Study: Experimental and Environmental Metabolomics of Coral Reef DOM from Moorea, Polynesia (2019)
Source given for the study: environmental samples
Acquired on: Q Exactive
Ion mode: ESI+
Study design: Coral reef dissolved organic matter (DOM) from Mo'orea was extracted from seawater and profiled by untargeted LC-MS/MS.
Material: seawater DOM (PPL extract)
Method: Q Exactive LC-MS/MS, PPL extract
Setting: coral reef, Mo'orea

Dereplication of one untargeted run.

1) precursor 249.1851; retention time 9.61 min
[81.070:0.07] C6H9+ / [95.086:0.14] C7H11+ / [105.070:0.07] C8H9+ / [107.086:0.13] C8H11+ / [109.101:0.14] C8H13+ /
[111.081:0.09] C7H11O+ / [113.060:0.07] C6H9O2+ / [119.086:0.44] C9H11+ / [121.101:0.18] C9H13+ / [133.101:0.36] C10H13+ /
[135.117:0.07] C10H15+ / [139.112:0.12] C9H15O+ / [145.101:0.06] C11H13+ / [147.117:0.19] C11H15+ / [161.133:0.30] C12H17+ /
[171.117:0.09] C13H15+ / [173.133:0.47] C13H17+ / [175.112:0.11] C12H15O+ / [187.148:0.14] C14H19+ / [189.128:0.23] C13H17O+ /
[189.164:0.41] C14H21+ / [191.143:0.06] C13H19O+ / [193.123:0.09] C12H17O2+ / [203.180:0.17] C15H23+ / [213.164:0.12] C16H21+ /
[221.154:0.15] C14H21O2+ / [231.175:0.42] C16H23O+ / [249.185:1.00] precursor
Annotation?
The ion is C16H25O2+.

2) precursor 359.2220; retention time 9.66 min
[81.070:0.46] C6H9+ / [91.054:0.30] C7H7+ / [93.070:0.36] C7H9+ / [95.086:0.39] C7H11+ / [105.070:0.66] C8H9+ /
[107.086:0.37] C8H11+ / [109.101:1.00] C8H13+ / [119.086:0.46] C9H11+ / [121.101:0.27] C9H13+ / [129.018:0.32] /
[131.086:0.46] C10H11+ / [133.101:0.42] C10H13+ / [143.086:0.48] C11H11+ / [145.101:0.66] C11H13+ / [155.086:0.33] C12H11+ /
[157.013:0.32] / [157.101:0.48] C12H13+ / [159.117:0.34] C12H15+ / [169.101:0.34] C13H13+ / [171.117:0.37] C13H15+ /
[183.117:0.30] C14H15+ / [185.133:0.27] C14H17+ / [197.133:0.55] C15H17+ / [243.138:0.40] / [253.195:0.28] C19H25+ /
[281.190:0.30] C20H25O+ / [299.201:0.46] C20H27O2+ / [359.220:0.48] precursor
What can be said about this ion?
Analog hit: a known compound | CC1(C(=O)O)CCCC2(C)C1CCC13CC(CCC21)C1(CO)OC31 | [M+H-H2O]+ | delta +42.0106 | +C2H2O. 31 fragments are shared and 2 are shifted. That gives C22H31O4+. Treat the relationship as a lead only.

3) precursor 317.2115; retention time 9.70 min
[81.070:0.12] C6H9+ / [88.076:0.11] / [93.070:0.11] C7H9+ / [95.086:0.12] C7H11+ / [105.070:0.16] C8H9+ /
[106.086:0.20] / [107.086:0.09] C8H11+ / [109.101:0.17] C8H13+ / [111.117:0.15] C8H15+ / [119.086:0.17] C9H11+ /
[121.101:0.09] C9H13+ / [131.086:0.11] C10H11+ / [133.101:0.19] C10H13+ / [139.039:0.10] C7H7O3+ / [143.086:0.12] C11H11+ /
[145.101:0.17] C11H13+ / [151.039:0.12] C8H7O3+ / [157.101:0.12] C12H13+ / [159.117:0.10] C12H15+ / [161.096:0.11] C11H13O+ /
[177.091:0.10] C11H13O2+ / [189.091:0.11] C12H13O2+ / [197.133:0.10] C15H17+ / [207.102:1.00] C12H15O3+ / [243.138:0.18] C16H19O2+ /
[257.154:0.09] C17H21O2+ / [299.200:0.31] C20H27O2+ / [317.211:0.39] precursor
Annotation?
The ion is C20H29O3+.

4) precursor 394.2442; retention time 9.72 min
[111.008:0.04] C5H3O3+ / [129.018:0.56] C5H5O4+ / [139.003:0.32] / [141.055:0.03] / [157.013:0.66] C6H5O5+ /
[183.175:0.04] C12H23O+ / [185.081:0.23] C9H13O4+ / [211.060:0.03] / [213.076:0.08] C10H13O5+ / [229.071:0.02] /
[257.137:0.03] / [259.153:0.02] / [285.133:0.12] / [299.201:0.03] / [341.196:1.00] C18H29O6+ /
[359.207:0.07] C18H31O7+
Best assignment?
C18H36NO8+; most likely C18H32O8 as [M+NH4]+. No structure assigned.

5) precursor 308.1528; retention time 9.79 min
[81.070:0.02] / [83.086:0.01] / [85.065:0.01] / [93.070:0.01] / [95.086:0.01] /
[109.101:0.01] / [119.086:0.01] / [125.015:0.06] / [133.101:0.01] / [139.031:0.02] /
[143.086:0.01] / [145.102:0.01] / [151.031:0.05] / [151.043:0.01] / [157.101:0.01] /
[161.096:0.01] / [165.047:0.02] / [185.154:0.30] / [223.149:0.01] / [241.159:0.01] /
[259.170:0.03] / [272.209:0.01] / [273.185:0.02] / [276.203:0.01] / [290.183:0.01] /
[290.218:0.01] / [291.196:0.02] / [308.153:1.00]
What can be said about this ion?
Unknown.
